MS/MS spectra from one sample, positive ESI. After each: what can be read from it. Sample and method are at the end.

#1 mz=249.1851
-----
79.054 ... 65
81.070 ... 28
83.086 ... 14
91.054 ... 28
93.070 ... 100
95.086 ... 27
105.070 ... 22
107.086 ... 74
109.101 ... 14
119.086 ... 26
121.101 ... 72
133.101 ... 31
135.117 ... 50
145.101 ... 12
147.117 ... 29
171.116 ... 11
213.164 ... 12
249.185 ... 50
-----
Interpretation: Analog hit: FA 18:3;O | [M+H-H2O]+ | delta -28.0313 | -C2H4. Ion formula C16H25O2+. Treat the relationship as a lead only. Retention 5.4 min.
Peaks:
  79.054: C6H7+
  81.070: C6H9+
  83.086: C6H11+
  91.054: C7H7+
  93.070: C7H9+
  95.086: C7H11+
  105.070: C8H9+
  107.086: C8H11+
  109.101: C8H13+
  119.086: C9H11+
  121.101: C9H13+
  133.101: C10H13+
  135.117: C10H15+
  145.101: C11H13+
  147.117: C11H15+
  171.116: C13H15+
  249.185: precursor

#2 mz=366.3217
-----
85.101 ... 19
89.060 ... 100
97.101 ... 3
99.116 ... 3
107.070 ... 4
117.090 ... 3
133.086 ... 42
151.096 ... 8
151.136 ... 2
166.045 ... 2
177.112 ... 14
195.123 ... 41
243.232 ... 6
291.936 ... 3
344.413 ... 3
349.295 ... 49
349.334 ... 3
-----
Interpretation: Ion C19H44NO5+, likely [M+NH4]+ of C19H40O5; structure open. Likely class: Organooxygen compounds. Estimated probability 0.98. Retention 5.4 min.
Peaks:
  85.101: C6H13+
  107.070: C4H11O3+
  151.096: C6H15O4+
  195.123: C8H19O5+
  349.295: C19H41O5+
Ranked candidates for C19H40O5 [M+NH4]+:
  2-[2-[2-(2-undecoxyethoxy)ethoxy]ethoxy]ethanol, CCCCCCCCCCCOCCOCCOCCOCCO 49%
  not listed 51%

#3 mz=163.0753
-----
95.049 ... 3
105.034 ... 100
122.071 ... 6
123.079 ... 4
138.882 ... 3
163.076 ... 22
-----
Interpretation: Ion C10H11O2+, likely [M+H]+ of C10H10O2; structure open. Estimated probability 0.90. Retention 5.3 min.
Peaks:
  105.034: C7H5O+
  163.076: precursor
Ranked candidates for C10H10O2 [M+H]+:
  Benzoylacetone, CC(=O)CC(=O)c1ccccc1 30%
  Allyl benzoate, C=CCOC(=O)c1ccccc1 22%
  1-(7-methoxycyclohepta-1,3,4,6-tetraen-1-yl)ethanone, COC1=CC=C=CC=C1C(C)=O 12%
  not listed 36%

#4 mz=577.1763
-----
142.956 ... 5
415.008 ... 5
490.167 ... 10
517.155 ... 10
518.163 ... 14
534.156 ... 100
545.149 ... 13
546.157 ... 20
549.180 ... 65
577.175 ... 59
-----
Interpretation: Level 4: C24H32O16 | [M+H]+. Retention 5.3 min.
Peaks:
  490.167: C21H30O13+•
  517.155: C22H29O14+
  518.163: C22H30O14+•
  534.156: C22H30O15+•
  545.149: C23H29O15+
  546.157: C23H30O15+•
  549.180: C23H33O15+
  577.175: precursor

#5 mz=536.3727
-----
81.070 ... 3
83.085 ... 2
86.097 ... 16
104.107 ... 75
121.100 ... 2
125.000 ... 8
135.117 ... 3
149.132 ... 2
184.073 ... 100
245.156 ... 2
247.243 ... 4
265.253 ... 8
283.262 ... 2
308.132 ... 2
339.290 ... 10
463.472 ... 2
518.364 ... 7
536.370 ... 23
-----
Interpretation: [M+H]+ of LPC 19:1, C27H54NO7P (rule-based lipid annotation). The chain is known only by its carbons and double bonds. Retention 5.4 min.
Peaks:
  86.097: C5H12N+
  104.107: C5H14NO+
  125.000: C2H6O4P+
  184.073: C5H15NO4P+
  247.243: C18H31+
  265.253: C18H33O+
  339.290: C21H39O3+
  536.370: precursor

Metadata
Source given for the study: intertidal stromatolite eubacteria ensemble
MS platform: Q Exactive
Preparation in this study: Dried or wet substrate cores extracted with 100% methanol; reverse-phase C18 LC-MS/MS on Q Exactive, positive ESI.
Extract: methanol (100%)
Core depth: bottom
Setting: Lower of pool
Material: stromatolite substrate core
Time: day 2
Method: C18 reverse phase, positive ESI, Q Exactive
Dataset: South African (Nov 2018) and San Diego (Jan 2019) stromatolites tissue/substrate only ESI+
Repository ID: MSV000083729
